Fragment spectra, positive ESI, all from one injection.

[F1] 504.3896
469.352 [446][C27H49O6+ (H2O + NH3 lost)] 313.273 [1000][C19H37O3+] 231.123 [737][C11H19O5+] 213.112 [947][C11H17O4+] 175.097 [590][C8H15O4+] 157.086 [263][C8H13O3+] 129.091 [62][C7H13O2+] 123.117 [67][C9H15+] 121.101 [79] 111.080 [259][C7H11O+] 109.101 [104][C8H13+] 97.101 [53][C7H13+] 95.085 [151][C7H11+] 93.070 [51][C7H9+] 85.101 [108][C6H13+] 83.086 [622][C6H11+] 81.070 [138][C6H9+] 71.086 [194][C5H11+] 69.070 [95][C5H9+] 67.055 [49][C5H7+] 57.070 [222][C4H9+] 57.034 [41][C3H5O+] 55.055 [86][C4H7+]
Call: Likely formula C27H50O7 ([M+NH4]+, ion C27H54NO7+). Likely class: Glycerolipids. (p = 0.99). Eluted at 8.3 min.

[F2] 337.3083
337.308 [1000][precursor] 319.300 [133][C22H39O+ (H2O lost)] 301.289 [119][C22H37+ (2 H2O lost)] 161.131 [91] 149.133 [67][C11H17+] 147.117 [62][C11H15+] 137.133 [57][C10H17+] 135.116 [117][C10H15+] 133.101 [82][C10H13+] 123.117 [158][C9H15+] 121.101 [120] 119.085 [63][C9H11+] 113.096 [59][C7H13O+] 111.117 [195][C8H15+] 109.101 [293][C8H13+] 107.085 [79][C8H11+] 105.070 [56][C8H9+] 97.101 [485][C7H13+] 95.086 [446][C7H11+] 85.101 [77][C6H13+] 83.086 [471][C6H11+] 81.070 [506][C6H9+] 79.055 [55][C6H7+] 71.086 [222][C5H11+] 69.070 [565][C5H9+] 67.055 [290][C5H7+] 57.070 [350][C4H9+] 55.055 [177][C4H7+]
Call: Composition C22H41O2+; not identified further. Likely class: Fatty Acyls. (p = 1.00). Eluted at 8.3 min.

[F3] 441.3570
313.274 [687][C19H37O3+] 239.237 [58][C16H31O+] 185.117 [47][C10H17O3+] 165.091 [63][C10H13O2+] 137.133 [49][C10H17+] 129.091 [266][C7H13O2+] 123.117 [90][C9H15+] 121.101 [43] 111.080 [388][C7H11O+] 109.101 [193][C8H13+] 107.086 [64][C8H11+] 97.101 [74][C7H13+] 95.086 [284][C7H11+] 93.070 [197][C7H9+] 91.054 [46][C7H7+] 85.101 [201][C6H13+] 83.086 [1000][C6H11+] 81.070 [191][C6H9+] 71.086 [330][C5H11+] 69.070 [267][C5H9+] 67.055 [165][C5H7+] 57.070 [359][C4H9+] 55.055 [303][C4H7+] 55.018 [45][C3H3O+]
Call: Best ion formula, uncertain: C26H49O5+. This ion alone may not settle the call. (p = 0.80). Eluted at 8.4 min.

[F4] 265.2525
265.253 [1000][precursor] 247.242 [453][C18H31+ (H2O lost)] 177.164 [97][C13H21+ (C5H12O lost)] 165.164 [67][C12H21+] 163.148 [159][C12H19+] 151.148 [87][C11H19+] 149.133 [290][C11H17+] 135.117 [391][C10H15+] 123.117 [161][C9H15+] 121.101 [364] 111.117 [218][C8H15+] 111.080 [87][C7H11O+] 109.101 [410][C8H13+] 107.086 [191][C8H11+] 97.101 [502][C7H13+] 97.065 [86][C6H9O+] 95.086 [592][C7H11+] 93.070 [210][C7H9+] 85.101 [74][C6H13+] 85.065 [65][C5H9O+] 83.086 [538][C6H11+] 81.070 [522][C6H9+] 79.054 [87][C6H7+] 71.086 [133][C5H11+] 69.070 [611][C5H9+] 67.055 [261][C5H7+] 57.070 [210][C4H9+] 55.055 [253][C4H7+]
Call: Composition C18H33O+; not identified further. Likely class: Fatty Acyls. (p = 1.00). Eluted at 8.4 min.

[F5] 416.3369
399.310 [51][C23H43O5+ (NH3 lost)] 381.299 [55][C23H41O4+ (H2O + NH3 lost)] 239.237 [161][C16H31O+] 143.070 [761][C7H11O3+] 125.060 [1000][C7H9O2+] 123.117 [50][C9H15+] 115.075 [92][C6H11O2+] 109.101 [99][C8H13+] 97.101 [65][C7H13+] 97.065 [649][C6H9O+] 95.086 [194][C7H11+] 85.101 [128][C6H13+] 83.086 [109][C6H11+] 81.070 [149][C6H9+] 73.065 [41][C4H9O+] 71.086 [188][C5H11+] 69.070 [334][C5H9+] 67.055 [69][C5H7+] 57.070 [217][C4H9+]
Call: Composition C23H46NO5+; not identified further. Likely class: Fatty Acyls. (p = 1.00). Eluted at 8.4 min.

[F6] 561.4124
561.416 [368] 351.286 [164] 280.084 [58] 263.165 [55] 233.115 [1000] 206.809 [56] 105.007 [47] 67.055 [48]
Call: Unassigned. Eluted at 8.5 min.

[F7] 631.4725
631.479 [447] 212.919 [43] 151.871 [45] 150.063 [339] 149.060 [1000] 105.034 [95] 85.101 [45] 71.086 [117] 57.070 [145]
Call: Unknown. Eluted at 8.6 min.

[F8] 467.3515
467.355 [333][precursor] 407.332 [166][C29H43O+ (C2H4O2 lost)] 269.227 [182] 203.179 [94][C15H23+] 201.163 [388][C15H21+] 189.164 [187][C14H21+] 187.148 [351][C14H19+] 185.133 [106][C14H17+] 177.164 [92][C13H21+] 175.148 [473][C13H19+] 173.132 [149][C13H17+] 163.147 [89] 159.116 [149][C12H15+] 151.111 [218][C10H15O+] 147.117 [141][C11H15+] 145.101 [126][C11H13+] 133.101 [121][C10H13+] 123.117 [146][C9H15+] 121.101 [166] 119.086 [167][C9H11+] 109.101 [318][C8H13+] 107.085 [165][C8H11+] 105.070 [92][C8H9+] 95.086 [1000][C7H11+] 83.086 [134][C6H11+] 81.070 [194][C6H9+] 69.070 [83][C5H9+] 57.070 [122]
Call: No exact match. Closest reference: methyl betulonate, C=C(C)C1CCC2(C(=O)OC)CCC3(C)C(CCC4C5(C)CCC(=O)C(C)(C)C5CCC43C)C12 ([M+H-H2O]+ 451.3571), shifted by +15.9949 (+O). Ion formula C31H47O3+. Likely change: an extra oxygen (hydroxylated or oxidized form). The link is tentative. Eluted at 8.6 min.

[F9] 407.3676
407.369 [1000][precursor] 229.196 [104] 213.164 [122][C16H21+] 203.180 [152][C15H23+] 201.163 [127][C15H21+] 189.163 [161][C14H21+] 187.148 [261][C14H19+] 175.148 [167][C13H19+] 173.133 [130][C13H17+] 163.149 [147][C12H19+] 161.133 [205][C12H17+] 159.117 [182][C12H15+] 149.133 [248][C11H17+] 147.117 [170][C11H15+] 145.101 [126][C11H13+] 135.117 [198][C10H15+] 133.101 [172][C10H13+] 123.117 [282][C9H15+] 121.101 [342] 119.085 [208][C9H11+] 109.101 [454][C8H13+] 107.085 [212][C8H11+] 105.070 [179][C8H9+] 95.086 [533][C7H11+] 93.070 [110][C7H9+] 83.085 [118][C6H11+] 81.070 [345][C6H9+] 69.070 [207][C5H9+]
Call: Composition C30H47+; not identified further. (p = 0.97). Eluted at 8.6 min.

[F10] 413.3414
395.373 [143] 385.346 [103][C27H45O+ (CO lost)] 275.273 [1000][C20H35+] 191.179 [111][C14H23+] 191.107 [188][C12H15O2+] 177.164 [247][C13H21+] 173.096 [101][C12H13O+] 163.148 [470][C12H19+] 159.117 [130][C12H15+] 149.132 [249][C11H17+] 135.117 [928][C10H15+] 133.101 [153][C10H13+] 123.116 [118][C9H15+] 121.101 [393] 111.117 [114][C8H15+] 109.101 [252][C8H13+] 107.086 [307][C8H11+] 97.101 [153][C7H13+] 95.086 [460][C7H11+] 93.070 [218][C7H9+] 85.101 [266][C6H13+] 83.086 [202][C6H11+] 81.070 [816][C6H9+] 79.055 [85][C6H7+] 71.086 [250][C5H11+] 69.070 [298][C5H9+] 67.054 [92][C5H7+] 57.070 [293][C4H9+]
Call: Composition C28H45O2+; not identified further. (p = 0.96). Eluted at 8.6 min.

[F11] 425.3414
425.339 [1000][precursor] 407.331 [74][C29H43O+ (H2O lost)] 217.196 [55] 203.179 [65][C15H23+] 189.163 [87][C14H21+] 173.097 [85][C12H13O+] 171.118 [53] 171.080 [54][C12H11O+] 163.148 [78][C12H19+] 161.133 [87][C12H17+] 149.132 [97][C11H17+] 147.117 [103][C11H15+] 145.101 [78][C11H13+] 135.117 [113][C10H15+] 133.101 [127][C10H13+] 123.117 [140][C9H15+] 121.101 [189] 119.086 [91][C9H11+] 109.101 [350][C8H13+] 107.086 [175][C8H11+] 105.070 [86][C8H9+] 97.101 [62][C7H13+] 95.086 [282][C7H11+] 93.070 [77][C7H9+] 83.086 [67][C6H11+] 81.070 [305][C6H9+] 69.070 [115][C5H9+] 57.070 [91][C4H9+]
Call: Composition C29H45O2+; not identified further. (p = 0.90). Eluted at 8.7 min.

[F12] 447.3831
447.384 [779][precursor] 429.373 [947][C29H49O2+ (H2O lost)] 387.363 [417][C27H47O+ (C2H4O2 lost)] 191.107 [387][C12H15O2+] 173.132 [408][C13H17+] 169.086 [523][C9H13O3+] 165.091 [581][C10H13O2+] 163.076 [364][C10H11O2+] 159.116 [343][C12H15+] 153.091 [511][C9H13O2+] 151.075 [484][C9H11O2+] 149.096 [316][C10H13O+] 145.101 [351][C11H13+] 139.075 [952][C8H11O2+] 135.080 [333][C9H11O+] 127.075 [525][C7H11O2+] 123.081 [455][C8H11O+] 111.117 [495][C8H15+] 107.086 [457][C8H11+] 97.101 [656][C7H13+] 95.086 [723][C7H11+] 93.070 [305][C7H9+] 85.101 [315][C6H13+] 83.086 [814][C6H11+] 81.070 [593][C6H9+] 71.086 [838][C5H11+] 69.070 [1000][C5H9+] 57.070 [918][C4H9+]
Call: Composition C29H51O3+; not identified further. (p = 0.99). Eluted at 8.8 min.

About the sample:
Source given for the study: environmental samples
MS platform: Q Exactive
Preparation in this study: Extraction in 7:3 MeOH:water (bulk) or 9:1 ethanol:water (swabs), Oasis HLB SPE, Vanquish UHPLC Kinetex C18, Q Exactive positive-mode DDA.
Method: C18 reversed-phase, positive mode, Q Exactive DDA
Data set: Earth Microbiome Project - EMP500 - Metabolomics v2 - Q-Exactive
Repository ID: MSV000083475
